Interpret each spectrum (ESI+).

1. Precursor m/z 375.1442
357.1770(0.453)
357.1317(0.594)
343.0862(0.508)
329.1391(0.847) "C19H21O5+ loss of CH2O2"
315.1285(0.548)
311.1281(0.501) "C19H19O4+ loss of CH2O2 + H2O"
301.1134(0.394)
287.1382(0.555)
283.1335(0.536) "C18H19O3+ loss of C2H4O4"
283.1057(0.393)
273.1207(0.421)
269.1176(0.630) "C17H17O3+"
241.1209(0.452)
227.1068(0.382) "C15H15O2+"
213.1281(0.386) "C15H17O+"
213.0916(0.371) "C14H13O2+"
161.0962(0.385) "C11H13O+"
159.0811(0.426) "C11H11O+"
141.0912(1.000) "C8H13O2+"
137.0598(0.388) "C8H9O2+"
135.0808(0.412) "C9H11O+"
119.0861(0.437) "C9H11+"
109.0651(0.824) "C7H9O+"
107.0860(0.417) "C8H11+"
95.0863(0.374) "C7H11+"
93.0705(0.410) "C7H9+"
83.0499(0.416) "C5H7O+"
81.0707(0.767) "C6H9+"
Likely formula C20H22O7 ([M+H]+, ion C20H23O7+). Confidence 0.97. tR 5.6 min.

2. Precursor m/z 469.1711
396.1785(0.647) "C20H28O8+•"
391.1364(0.575)
373.1300(0.634) "C20H21O7+ loss of C2H8O4"
359.1145(0.578) "C19H19O7+"
327.1245(0.783) "C19H19O5+"
243.1031(0.587) "C15H15O3+"
227.1077(0.634) "C15H15O2+"
215.1081(0.714) "C14H15O2+"
213.0921(0.625) "C14H13O2+"
201.0916(0.638) "C13H13O2+"
187.0758(0.658) "C12H11O2+"
185.0971(0.582) "C13H13O+"
173.0970(0.594) "C12H13O+"
165.0915(0.560) "C10H13O2+"
163.0757(0.664) "C10H11O2+"
161.0968(0.557) "C11H13O+"
151.0764(0.669) "C9H11O2+"
141.0548(0.598) "C7H9O3+"
137.0605(1.000) "C8H9O2+"
135.0814(0.794) "C9H11O+"
113.0604(0.558) "C6H9O2+"
111.0450(0.743) "C6H7O2+"
109.0657(0.882) "C7H9O+"
107.0865(0.891) "C8H11+"
99.0450(0.772) "C5H7O2+"
95.0864(0.555) "C7H11+"
95.0501(0.747) "C6H7O+"
83.0502(0.660) "C5H7O+"
Likely formula C22H28O11 ([M+H]+, ion C22H29O11+). Confidence 0.98. tR 5.6 min.

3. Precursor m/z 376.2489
376.2496(1.000) "C22H34NO4+ precursor"
359.1547(0.070)
358.1684(0.055)
345.1427(0.051)
341.1384(0.048)
331.1573(0.071)
317.1441(0.054)
313.1442(0.065)
285.1139(0.058)
271.1347(0.069)
257.1188(0.051)
239.1082(0.055)
213.0917(0.050)
211.1125(0.062)
201.0921(0.050) "C13H13O2+"
199.1124(0.050) "C14H15O+"
171.1174(0.047) "C13H15+"
159.0810(0.057) "C11H11O+"
145.1018(0.049) "C11H13+"
140.1435(0.058)
135.0807(0.049) "C9H11O+"
133.1016(0.053)
131.0860(0.055) "C10H11+"
119.0859(0.064) "C9H11+"
109.0652(0.074) "C7H9O+"
97.0655(0.049) "C6H9O+"
83.0499(0.058) "C5H7O+"
81.0706(0.065) "C6H9+"
The ion is C22H34NO4+. Confidence 0.99. tR 5.6 min.

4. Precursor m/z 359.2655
359.2664(1.000) "C17H35N4O4+ precursor"
341.2551(0.096) "C17H33N4O3+ loss of H2O"
341.1428(0.033)
313.1444(0.038)
299.1311(0.021)
256.2281(0.022) "C15H30NO2+"
255.1820(0.023) "C12H23N4O2+"
245.1969(0.035) "C11H25N4O2+"
226.9889(0.025)
210.1603(0.161) "C11H20N3O+"
209.1760(0.027) "C11H21N4+"
161.0959(0.023) "C11H13O+"
159.0803(0.024) "C11H11O+"
158.0730(0.027) "C11H10O+•"
150.1278(0.024) "C10H16N+"
146.0726(0.050) "C8H8N3+"
135.0806(0.035) "C9H11O+"
119.0860(0.024) "C9H11+"
114.0666(0.095) "C4H8N3O+"
107.0861(0.036) "C8H11+"
99.0445(0.028) "C5H7O2+"
96.0561(0.021) "C4H6N3+"
95.0498(0.021) "C6H7O+"
93.0704(0.021) "C7H9+"
86.0971(0.031) "C5H12N+"
84.0564(0.066) "C3H6N3+"
83.0500(0.023) "C5H7O+"
72.0816(0.022) "C4H10N+"
Ion formula probably C17H35N4O4+. Confidence 0.64. tR 5.6 min.

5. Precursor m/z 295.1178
295.1172(0.700) "C15H19O6+ precursor"
278.1398(0.443)
277.1449(0.612)
277.1042(0.443)
264.1230(0.486)
250.1439(0.455)
249.1096(0.624)
235.0941(0.607)
231.1008(0.547)
218.1168(0.501)
217.1219(0.617)
217.0857(0.844) "C13H13O3+ loss of C2H6O3"
207.1011(0.498)
203.1067(0.695) "C13H15O2+ loss of C2H4O4"
189.1270(0.476)
189.0909(1.000) "C12H13O2+"
175.1119(0.567) "C12H15O+"
175.0753(0.705) "C11H11O2+"
163.0754(0.491) "C10H11O2+"
161.0961(0.627) "C11H13O+"
149.0964(0.475) "C10H13O+"
147.0806(0.678) "C10H11O+"
145.1012(0.511) "C11H13+"
133.1013(0.678)
119.0860(0.569) "C9H11+"
109.0652(0.471) "C7H9O+"
107.0862(0.450) "C8H11+"
105.0703(0.505) "C8H9+"
Likely formula C15H18O6 ([M+H]+, ion C15H19O6+). Confidence 0.81. tR 5.8 min.

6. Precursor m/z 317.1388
317.1433(1.000) "C18H21O5+ precursor"
299.1303(0.318) "C18H19O4+ loss of H2O"
285.1223(0.387)
271.1696(0.246)
271.1332(0.491) "C17H19O3+ loss of CH2O2"
257.1193(0.360) "C16H17O3+ loss of C2H4O2"
243.1389(0.243) "C16H19O2+ loss of C2H2O3"
243.1123(0.211)
229.1828(0.460)
229.1204(0.359)
225.1272(0.306) "C16H17O+ loss of C2H4O4"
215.1054(0.255)
214.1588(0.294)
211.1121(0.376) "C15H15O+"
201.1276(0.211) "C14H17O+"
197.0962(0.210) "C14H13O+"
196.1339(0.289)
187.1113(0.234)
183.1171(0.331) "C14H15+"
173.0959(0.246) "C12H13O+"
171.1169(0.206) "C13H15+"
169.1011(0.314) "C13H13+"
157.1013(0.303) "C12H13+"
135.0803(0.207) "C9H11O+"
119.0863(0.271) "C9H11+"
95.0862(0.210) "C7H11+"
93.0705(0.246) "C7H9+"
83.0499(0.225) "C5H7O+"
Likely formula C18H20O5 ([M+H]+, ion C18H21O5+). Confidence 0.92. tR 5.9 min.

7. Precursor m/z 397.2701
397.2702(1.000) "C21H37N2O5+ precursor"
380.2606(0.044)
379.2595(0.265) "C21H35N2O4+ loss of H2O"
363.1435(0.036)
347.1123(0.037)
319.1192(0.041)
317.1382(0.030)
297.2538(0.141) "C17H33N2O2+"
280.2466(0.057)
279.2433(0.353) "C17H31N2O+"
277.1087(0.031)
273.1116(0.043)
259.0969(0.032)
231.1017(0.031)
229.1229(0.038)
217.0860(0.039) "C13H13O3+"
215.1077(0.030) "C14H15O2+"
189.0907(0.038) "C12H13O2+"
187.1118(0.034) "C13H15O+"
173.0956(0.034)
123.0808(0.031)
109.0651(0.036) "C7H9O+"
107.0860(0.034) "C8H11+"
105.0705(0.030) "C8H9+"
98.0970(0.046) "C6H12N+"
95.0499(0.031) "C6H7O+"
93.0705(0.032) "C7H9+"
83.0499(0.036) "C5H7O+"
Ion formula probably C21H37N2O5+. Confidence 0.72. tR 5.9 min.

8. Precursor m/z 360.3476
360.3464(0.551) "C21H46NO3+ precursor"
343.1561(0.204)
342.3366(0.516) "C21H44NO2+ loss of H2O"
325.3288(0.135)
324.3263(1.000) "C21H42NO+ loss of 2 H2O"
315.1611(0.127)
301.1426(0.106)
269.1536(0.105)
255.1391(0.115)
245.1772(0.312)
241.1216(0.136)
227.1068(0.108)
199.1120(0.118)
161.0965(0.156)
149.0957(0.113)
145.1011(0.107)
135.0802(0.125)
133.1013(0.121)
119.0857(0.145) "C9H11+"
109.1017(0.202) "C8H13+"
107.0860(0.180) "C8H11+"
99.0447(0.138) "C5H7O2+"
95.0862(0.280) "C7H11+"
95.0497(0.103) "C6H7O+"
83.0863(0.122) "C6H11+"
81.0706(0.320) "C6H9+"
69.0708(0.206) "C5H9+"
67.0552(0.145) "C5H7+"
Likely formula C21H45NO3 ([M+H]+, ion C21H46NO3+). Confidence 0.85. tR 5.9 min.

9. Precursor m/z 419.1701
419.1736(1.000) "C22H27O8+ precursor"
402.1558(0.346)
401.1608(0.440) "C22H25O7+ loss of H2O"
387.1520(0.370)
373.1664(0.406) "C21H25O6+ loss of CH2O2"
355.1543(0.375) "C21H23O5+ loss of CH2O2 + H2O"
341.1401(0.286) "C20H21O5+ loss of C2H6O3"
313.1452(0.310) "C19H21O4+"
295.1332(0.283) "C19H19O3+"
269.1169(0.279) "C17H17O3+"
267.1381(0.334) "C18H19O2+"
253.1227(0.249) "C17H17O2+"
241.1234(0.258) "C16H17O2+"
225.1270(0.262) "C16H17O+"
189.0917(0.296) "C12H13O2+"
187.1118(0.275) "C13H15O+"
185.0961(0.250) "C13H13O+"
159.0808(0.318) "C11H11O+"
147.0808(0.258) "C10H11O+"
123.0808(0.348)
119.0860(0.323) "C9H11+"
111.0446(0.260) "C6H7O2+"
109.0652(0.397) "C7H9O+"
107.0862(0.254) "C8H11+"
95.0861(0.256) "C7H11+"
95.0497(0.393) "C6H7O+"
93.0706(0.249) "C7H9+"
83.0498(0.304) "C5H7O+"
The ion is C22H27O8+. Confidence 0.98. tR 6.0 min.

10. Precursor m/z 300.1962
300.1963(1.000) "C19H26NO2+ precursor"
286.0479(0.018)
255.1410(0.018)
241.1251(0.018)
227.1060(0.014)
226.1590(0.050) "C16H20N+ loss of C3H6O2"
213.1272(0.013) "C15H17O+ loss of C4H9NO"
196.1341(0.017) "C11H18NO2+"
195.1174(0.015) "C15H15+"
185.0964(0.014) "C13H13O+"
169.1016(0.015) "C13H13+"
168.1384(0.016) "C10H18NO+"
163.0755(0.013) "C10H11O2+"
157.1009(0.018) "C12H13+"
135.0805(0.014) "C9H11O+"
131.0858(0.021) "C10H11+"
123.0809(0.019)
119.0857(0.016) "C9H11+"
111.0445(0.013) "C6H7O2+"
107.0859(0.014) "C8H11+"
105.0703(0.014) "C8H9+"
99.0446(0.021) "C5H7O2+"
95.0862(0.025) "C7H11+"
93.0707(0.013) "C7H9+"
91.0547(0.020) "C7H7+"
86.0607(0.015) "C4H8NO+"
83.0499(0.013) "C5H7O+"
81.0706(0.013) "C6H9+"
Likely formula C19H25NO2 ([M+H]+, ion C19H26NO2+). Confidence 0.77. tR 6.0 min.

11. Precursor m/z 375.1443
375.1479(1.000) "C20H23O7+ precursor"
357.1752(0.386)
357.1318(0.456)
343.1259(0.310)
329.1757(0.301)
329.1394(0.457) "C19H21O5+ loss of CH2O2"
315.1255(0.385) "C18H19O5+ loss of C2H4O2"
301.1458(0.359) "C18H21O4+ loss of C2H2O3"
297.1483(0.363) "C19H21O3+ loss of CH2O4"
287.1286(0.298) "C17H19O4+ loss of C3H4O3"
283.1338(0.340) "C18H19O3+ loss of C2H4O4"
269.1533(0.298) "C18H21O2+"
269.1175(0.412) "C17H17O3+"
241.1219(0.569) "C16H17O2+"
227.1071(0.399) "C15H15O2+"
211.1121(0.292) "C15H15O+"
199.1121(0.291) "C14H15O+"
183.1162(0.334)
173.0961(0.376) "C12H13O+"
171.1166(0.379) "C13H15+"
157.1009(0.368) "C12H13+"
145.1012(0.290) "C11H13+"
133.1014(0.294)
119.0860(0.298) "C9H11+"
109.0651(0.330) "C7H9O+"
107.0858(0.324) "C8H11+"
83.0498(0.289) "C5H7O+"
81.0707(0.318) "C6H9+"
The ion is C20H23O7+. Confidence 0.99. tR 6.0 min.

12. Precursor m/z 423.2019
405.1529(0.915)
391.1476(0.499)
377.1609(0.555) "C20H25O7+ loss of C2H6O"
373.1330(0.491)
363.1461(0.455) "C19H23O7+ loss of C3H8O"
359.1488(0.521) "C20H23O6+ loss of C2H8O2"
345.1341(1.000) "C19H21O6+ loss of C3H10O2"
331.1200(0.455)
327.1223(0.719) "C19H19O5+ loss of C3H12O3"
303.1234(0.460) "C17H19O5+"
299.1281(0.592)
285.1132(0.617)
257.1177(0.443) "C16H17O3+"
253.1214(0.468)
243.1017(0.465) "C15H15O3+"
241.1223(0.624) "C16H17O2+"
215.1068(0.481) "C14H15O2+"
213.0914(0.447) "C14H13O2+"
211.1131(0.445) "C15H15O+"
177.0911(0.483) "C11H13O2+"
161.0964(0.600) "C11H13O+"
157.1014(0.478) "C12H13+"
123.0807(0.485)
109.0653(0.549) "C7H9O+"
107.0859(0.545) "C8H11+"
97.0656(0.449) "C6H9O+"
95.0496(0.482) "C6H7O+"
83.0499(0.456) "C5H7O+"
Likely formula C22H30O8 ([M+H]+, ion C22H31O8+). Confidence 0.92. tR 6.1 min.

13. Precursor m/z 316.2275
316.2273(1.000) "C20H30NO2+ precursor"
299.1294(0.009)
271.1335(0.017)
257.1150(0.016)
243.1380(0.012) "C16H19O2+ loss of C4H11N"
243.1031(0.008)
230.1858(0.014)
229.1825(0.131) "C16H23N+•"
229.1228(0.010) "C15H17O2+ loss of C5H13N"
225.1283(0.010)
215.1066(0.009) "C14H15O2+"
214.1590(0.065) "C15H20N+"
211.1126(0.015)
199.1120(0.009) "C14H15O+"
198.1852(0.011) "C12H24NO+"
197.0964(0.013)
185.1326(0.010) "C14H17+"
183.1166(0.012) "C14H15+"
173.0963(0.009) "C12H13O+"
171.1168(0.014) "C13H15+"
169.1012(0.010) "C13H13+"
157.1012(0.012) "C12H13+"
119.0857(0.009) "C9H11+"
109.0653(0.011) "C7H9O+"
107.0860(0.009) "C8H11+"
95.0863(0.010) "C7H11+"
95.0498(0.009) "C6H7O+"
81.0706(0.009) "C6H9+"
The ion is C20H30NO2+. Confidence 0.91. tR 6.4 min.

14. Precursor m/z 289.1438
289.1452(1.000) "C17H21O4+ precursor"
271.1697(0.265)
271.1337(0.368) "C17H19O3+ loss of H2O"
243.1381(0.586) "C16H19O2+ loss of CH2O2"
243.1012(0.341) "C15H15O3+ loss of C2H6O"
229.1221(0.724) "C15H17O2+ loss of C2H4O2"
229.0849(0.388)
215.1425(0.240)
215.1068(0.464) "C14H15O2+ loss of C3H6O2"
201.1274(0.356) "C14H17O+ loss of C3H4O3"
201.0911(0.380) "C13H13O2+ loss of C4H8O2"
197.1324(0.259) "C15H17+ loss of C2H4O4"
187.1119(0.345) "C13H15O+"
185.0961(0.284) "C13H13O+"
183.1173(0.351) "C14H15+"
173.0963(0.374) "C12H13O+"
171.1170(0.301) "C13H15+"
169.1014(0.353) "C13H13+"
159.1169(0.259) "C12H15+"
159.0807(0.253) "C11H11O+"
157.1014(0.393) "C12H13+"
145.1014(0.288) "C11H13+"
143.0856(0.277) "C11H11+"
119.0858(0.244) "C9H11+"
109.0654(0.277) "C7H9O+"
107.0861(0.283) "C8H11+"
105.0704(0.271) "C8H9+"
81.0708(0.248) "C6H9+"
The ion is C17H21O4+. Confidence 1.00. tR 6.4 min.

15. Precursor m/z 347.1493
347.1508(1.000) "C19H23O6+ precursor"
329.1392(0.417) "C19H21O5+ loss of H2O"
301.1805(0.345)
301.1442(0.513) "C18H21O4+ loss of CH2O2"
287.1292(0.446) "C17H19O4+ loss of C2H4O2"
283.1335(0.435) "C18H19O3+ loss of CH2O2 + H2O"
269.1183(0.267) "C17H17O3+ loss of C2H6O3"
259.1324(0.265) "C16H19O3+ loss of C3H4O3"
255.1378(0.354) "C17H19O2+ loss of C2H4O4"
241.1231(0.483) "C16H17O2+"
227.1061(0.411)
213.1270(0.290) "C15H17O+"
213.0918(0.322) "C14H13O2+"
199.1115(0.389) "C14H15O+"
185.1322(0.275) "C14H17+"
173.0966(0.297) "C12H13O+"
171.1172(0.348) "C13H15+"
157.1011(0.309) "C12H13+"
145.1016(0.312) "C11H13+"
135.0805(0.266) "C9H11O+"
133.1013(0.289)
119.0860(0.407) "C9H11+"
107.0861(0.363) "C8H11+"
105.0703(0.301) "C8H9+"
95.0862(0.429) "C7H11+"
93.0706(0.301) "C7H9+"
81.0707(0.438) "C6H9+"
69.0707(0.294) "C5H9+"
The ion is C19H23O6+. Possibly formed in the source. Confidence 1.00. tR 6.4 min.

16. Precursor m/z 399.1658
349.1288(0.418) "C18H21O7+ loss of CH6O2"
303.1233(0.516) "C17H19O5+ loss of C2H8O4"
261.1123(0.502) "C15H17O4+"
219.1008(0.503)
205.0861(0.471) "C12H13O3+"
201.0909(0.641) "C13H13O2+"
175.0750(0.483) "C11H11O2+"
173.0959(0.530) "C12H13O+"
163.0758(0.463) "C10H11O2+"
161.0963(0.417) "C11H13O+"
161.0600(0.446) "C10H9O2+"
159.0806(0.423) "C11H11O+"
145.1013(0.502) "C11H13+"
135.0807(0.448) "C9H11O+"
133.1011(0.483)
131.0707(0.547) "C6H11O3+"
123.0808(0.598)
121.0655(0.457) "C8H9O+"
111.0447(0.495) "C6H7O2+"
109.0654(0.672) "C7H9O+"
107.0862(0.592) "C8H11+"
105.0705(0.511) "C8H9+"
99.0447(0.448) "C5H7O2+"
95.0497(0.486) "C6H7O+"
93.0704(0.438) "C7H9+"
83.0501(0.508) "C5H7O+"
81.0707(0.486) "C6H9+"
59.0502(1.000) "C3H7O+"
Likely formula C19H26O9 ([M+H]+, ion C19H27O9+). Confidence 0.98. tR 6.4 min.

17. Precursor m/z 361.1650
361.1672(1.000) "C20H25O6+ precursor"
343.1544(0.539) "C20H23O5+ loss of H2O"
315.1600(0.425) "C19H23O4+ loss of CH2O2"
315.1238(0.246) "C18H19O5+ loss of C2H6O"
301.1443(0.348) "C18H21O4+ loss of C2H4O2"
297.1489(0.354) "C19H21O3+ loss of CH2O2 + H2O"
287.1289(0.326) "C17H19O4+ loss of C3H6O2"
283.1332(0.424) "C18H19O3+ loss of C2H6O3"
269.1542(0.326) "C18H21O2+ loss of C2H4O4"
255.1379(0.363) "C17H19O2+"
241.1232(0.385) "C16H17O2+"
227.1066(0.414) "C15H15O2+"
215.1066(0.243) "C14H15O2+"
213.0910(0.270) "C14H13O2+"
211.1128(0.243) "C15H15O+"
183.1168(0.325) "C14H15+"
172.1340(0.437)
171.1169(0.286) "C13H15+"
163.0754(0.244) "C10H11O2+"
159.1169(0.255) "C12H15+"
140.1070(0.248)
123.0808(0.251)
119.0858(0.298) "C9H11+"
109.0655(0.270) "C7H9O+"
107.0861(0.271) "C8H11+"
95.0863(0.417) "C7H11+"
93.0703(0.248) "C7H9+"
83.0500(0.256) "C5H7O+"
The ion is C20H25O6+. Confidence 1.00. tR 6.5 min.

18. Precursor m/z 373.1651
373.1654(1.000) "C21H25O6+ precursor"
355.1559(0.470) "C21H23O5+ loss of H2O"
327.1620(0.558) "C20H23O4+ loss of CH2O2"
313.1466(0.463)
299.1646(0.347) "C19H23O3+ loss of C2H2O3"
299.1275(0.336) "C18H19O4+ loss of C3H6O2"
281.1541(0.366) "C19H21O2+ loss of C2H4O4"
253.1248(0.416)
239.1429(0.350) "C17H19O+"
227.1064(0.349) "C15H15O2+"
225.1280(0.363) "C16H17O+"
209.1329(0.362) "C16H17+"
177.0912(0.333) "C11H13O2+"
173.0962(0.347) "C12H13O+"
157.1014(0.350) "C12H13+"
145.1010(0.388) "C11H13+"
135.0810(0.427) "C9H11O+"
133.1011(0.398)
125.0602(0.334) "C7H9O2+"
123.0809(0.361)
121.1015(0.417)
119.0861(0.559) "C9H11+"
107.0862(0.359) "C8H11+"
95.0863(0.416) "C7H11+"
95.0499(0.384) "C6H7O+"
93.0705(0.417) "C7H9+"
83.0497(0.437) "C5H7O+"
81.0706(0.349) "C6H9+"
The ion is C21H25O6+. Confidence 1.00. tR 6.5 min.

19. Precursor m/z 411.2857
411.2855(1.000) "C22H39N2O5+ precursor"
394.2773(0.061)
393.2748(0.336) "C22H37N2O4+ loss of H2O"
377.1607(0.026)
375.2643(0.055) "C22H35N2O3+ loss of 2 H2O"
333.1314(0.027)
315.1224(0.028)
287.1273(0.045)
273.1129(0.044)
245.1175(0.029)
244.2068(0.038) "C17H26N+"
231.1018(0.027)
229.1226(0.034)
202.1588(0.027) "C14H20N+"
201.1122(0.036) "C10H17O4+"
177.0908(0.030) "C11H13O2+"
173.0968(0.026) "C12H13O+"
161.0962(0.033) "C11H13O+"
115.0395(0.037) "C5H7O3+"
109.0652(0.026) "C7H9O+"
107.0860(0.033) "C8H11+"
105.0705(0.030) "C8H9+"
98.0969(0.036) "C6H12N+"
95.0497(0.030) "C6H7O+"
93.0706(0.029) "C7H9+"
83.0499(0.027) "C5H7O+"
81.0707(0.025) "C6H9+"
59.0500(0.031) "C3H7O+"
Ion formula probably C22H39N2O5+. Confidence 0.57. tR 6.6 min.

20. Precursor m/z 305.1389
305.1404(1.000) "C17H21O5+ precursor"
287.1649(0.379)
287.1291(0.371) "C17H19O4+ loss of H2O"
259.1694(0.294)
259.1334(0.548) "C16H19O3+ loss of CH2O2"
245.1523(0.262)
245.1157(0.545)
241.1226(0.298) "C16H17O2+ loss of CH2O2 + H2O"
231.1368(0.339)
231.0995(0.280)
227.1066(0.359) "C15H15O2+ loss of C2H6O3"
217.1224(0.388) "C14H17O2+ loss of C3H4O3"
213.1273(0.305) "C15H17O+ loss of C2H4O4"
203.1070(0.288) "C13H15O2+"
199.1119(0.375) "C14H15O+"
185.1327(0.272) "C14H17+"
185.0966(0.369) "C13H13O+"
182.1182(0.324)
175.1118(0.258) "C12H15O+"
173.0963(0.256) "C12H13O+"
171.1169(0.429) "C13H15+"
159.1169(0.280) "C12H15+"
157.1015(0.397) "C12H13+"
145.1010(0.292) "C11H13+"
143.0856(0.318) "C11H11+"
131.0858(0.255) "C10H11+"
119.0859(0.260) "C9H11+"
107.0861(0.252) "C8H11+"
The ion is C17H21O5+. Confidence 1.00. tR 6.6 min.

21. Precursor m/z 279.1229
279.1255(0.421) "C15H19O5+ precursor"
261.1499(0.174)
261.1139(0.172) "C15H17O4+ loss of H2O"
233.1160(0.249)
219.1366(0.203)
219.1009(0.347)
215.1071(0.141) "C14H15O2+ loss of CH2O2 + H2O"
205.1219(0.142)
205.0854(0.172)
201.0907(0.186) "C13H13O2+ loss of C2H6O3"
191.1068(0.220) "C12H15O2+ loss of C3H4O3"
187.1121(0.165) "C13H15O+ loss of C2H4O4"
187.0754(0.127) "C12H11O2+ loss of C3H8O3"
177.0912(0.177) "C11H13O2+"
175.1117(0.151) "C12H15O+"
173.0964(0.292) "C12H13O+"
159.1171(0.168) "C12H15+"
159.0806(0.231) "C11H11O+"
149.0235(0.143) "C8H5O3+"
145.1019(0.205) "C11H13+"
145.0867(0.418) "C7H13O3+"
141.0913(0.145) "C8H13O2+"
133.1014(0.144)
131.0858(0.152) "C10H11+"
119.0859(0.157) "C9H11+"
105.0705(0.136) "C8H9+"
87.0449(0.160) "C4H7O2+"
73.0657(1.000) "C4H9O+"
Likely formula C15H18O5 ([M+H]+, ion C15H19O5+). Confidence 0.93. tR 6.6 min.

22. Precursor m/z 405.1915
387.1861(0.980)
387.1356(0.699)
345.1334(0.681) "C19H21O6+ loss of C3H8O"
341.1752(0.699) "C21H25O4+ loss of CH2O2 + H2O"
327.1591(0.782) "C20H23O4+ loss of C2H6O3"
327.1236(0.770) "C19H19O5+ loss of C3H10O2"
299.1285(0.944) "C18H19O4+"
281.1493(0.687)
281.1174(0.682)
253.1231(0.686) "C17H17O2+"
241.1226(0.747) "C16H17O2+"
225.1279(0.705) "C16H17O+"
173.0963(0.734) "C12H13O+"
159.0809(0.731) "C11H11O+"
157.1017(0.734) "C12H13+"
145.1011(0.788) "C11H13+"
135.0806(0.682) "C9H11O+"
133.1013(0.910)
119.0859(1.000) "C9H11+"
109.0653(0.853) "C7H9O+"
107.0861(0.949) "C8H11+"
105.0704(0.715) "C8H9+"
97.0654(0.725) "C6H9O+"
95.0863(0.766) "C7H11+"
95.0498(0.781) "C6H7O+"
93.0706(0.791) "C7H9+"
83.0500(0.740) "C5H7O+"
81.0707(0.781) "C6H9+"
Likely formula C22H28O7 ([M+H]+, ion C22H29O7+). Confidence 0.92. tR 6.7 min.

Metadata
Source given for the study: environmental samples
Material: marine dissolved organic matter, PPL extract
Extract: PPL solid-phase extraction
Method: laboratory 12
Study: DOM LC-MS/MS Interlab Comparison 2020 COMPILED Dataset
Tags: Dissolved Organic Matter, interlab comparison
